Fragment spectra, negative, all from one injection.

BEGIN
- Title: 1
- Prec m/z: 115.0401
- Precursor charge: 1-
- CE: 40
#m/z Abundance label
71.0504 100 C4H7O- (loss of CO2)
115.0405 99 C5H7O3- (precursor)
71.0142 71 C3H3O2- (loss of C2H4O)
97.9313 38
104.9870 23
73.0412 22
69.0036 22
53.9711 21
END
Ion formula C5H7O3-; adduct and structure open. (p = 1.00). tR 1.6 min.

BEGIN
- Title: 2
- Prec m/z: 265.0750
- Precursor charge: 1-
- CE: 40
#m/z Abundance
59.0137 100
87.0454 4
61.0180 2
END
Unknown. tR 1.9 min.

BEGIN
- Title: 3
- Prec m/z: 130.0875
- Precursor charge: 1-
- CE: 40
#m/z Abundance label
130.0876 100 C6H12NO2- (precursor)
88.0407 3 C3H6NO2- (loss of C3H6)
99.0469 1
END
Ion formula C6H12NO2-; adduct and structure open. (p = 0.98). tR 1.2 min.

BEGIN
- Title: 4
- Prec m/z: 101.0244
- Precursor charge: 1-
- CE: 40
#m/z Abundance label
59.0137 100 C2H3O2- (loss of C2H2O)
60.0171 72
57.0344 51 C3H5O- (loss of CO2)
101.0246 50 C4H5O3- (precursor)
73.0295 43 C3H5O2- (loss of CO)
63.8988 24
END
Ion formula C4H5O3-; adduct and structure open. (p = 1.00). tR 0.8 min.

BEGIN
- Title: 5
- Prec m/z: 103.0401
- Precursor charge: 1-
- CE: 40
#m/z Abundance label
59.0137 100 C2H3O2- (loss of C2H4O)
73.0296 67 C3H5O2- (loss of CH2O)
103.0402 61 C4H7O3- (precursor)
END
Ion formula C4H7O3-; adduct and structure open. (p = 1.00). tR 1.2 min.

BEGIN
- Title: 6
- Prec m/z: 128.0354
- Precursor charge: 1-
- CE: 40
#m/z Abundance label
128.0356 100 C5H6NO3- (precursor)
82.0303 2 C4H4NO- (loss of CH2O2)
84.0461 2 C4H6NO- (loss of CO2)
121.8596 1
52.0025 1
END
Ion formula C5H6NO3-; adduct and structure open. (p = 1.00). tR 2.4 min.

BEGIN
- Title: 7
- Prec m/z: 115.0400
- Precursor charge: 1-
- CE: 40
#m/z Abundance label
71.0503 100 C4H7O- (loss of CO2)
71.0139 83 C3H3O2- (loss of C2H4O)
115.0402 77 C5H7O3- (precursor)
97.9311 67
99.9260 35
73.0408 34
68.8956 24
END
Ion formula C5H7O3-; adduct and structure open. (p = 1.00). tR 1.0 min.

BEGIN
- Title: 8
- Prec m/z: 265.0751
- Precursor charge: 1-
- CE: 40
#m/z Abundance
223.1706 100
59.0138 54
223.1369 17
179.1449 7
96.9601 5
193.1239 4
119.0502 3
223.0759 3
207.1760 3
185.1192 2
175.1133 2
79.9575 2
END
Not annotated. tR 3.8 min.

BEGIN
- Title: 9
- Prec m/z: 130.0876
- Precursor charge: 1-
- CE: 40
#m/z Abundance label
130.0876 100 C6H12NO2- (precursor)
88.0409 3 C3H6NO2- (loss of C3H6)
87.0457 1 C4H7O2- (loss of C2H5N)
69.9125 1
105.8625 1
END
Ion formula C6H12NO2-; adduct and structure open. (p = 0.96). tR 0.5 min.

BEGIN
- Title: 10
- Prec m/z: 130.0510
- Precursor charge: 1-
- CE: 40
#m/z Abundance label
88.0407 100 C3H6NO2- (loss of C2H2O)
130.0513 34 C5H8NO3- (precursor)
73.9259 25
85.9306 24
END
Ion formula C5H8NO3-; adduct and structure open. (p = 1.00). tR 1.7 min.

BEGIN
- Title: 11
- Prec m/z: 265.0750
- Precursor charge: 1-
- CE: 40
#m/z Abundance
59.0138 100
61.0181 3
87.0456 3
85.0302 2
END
Unknown. tR 1.3 min.

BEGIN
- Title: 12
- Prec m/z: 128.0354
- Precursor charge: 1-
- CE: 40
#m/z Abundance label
128.0355 100 C5H6NO3- (precursor)
82.0302 2 C4H4NO- (loss of CH2O2)
86.0251 2 C3H4NO2- (loss of C2H2O)
85.0047 2
END
Ion formula C5H6NO3-; adduct and structure open. (p = 1.00). tR 1.1 min.

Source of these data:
Organism: Mus musculus
Instrument: Thermo Q Exactive Plus Orbitrap
Sample: genotype: ApoE knockout; material: bone marrow-derived macrophages; treatment: untreated; chromatography: HILIC; XBridge Amide (100 x 4.6mm, 3.5um)
Dataset: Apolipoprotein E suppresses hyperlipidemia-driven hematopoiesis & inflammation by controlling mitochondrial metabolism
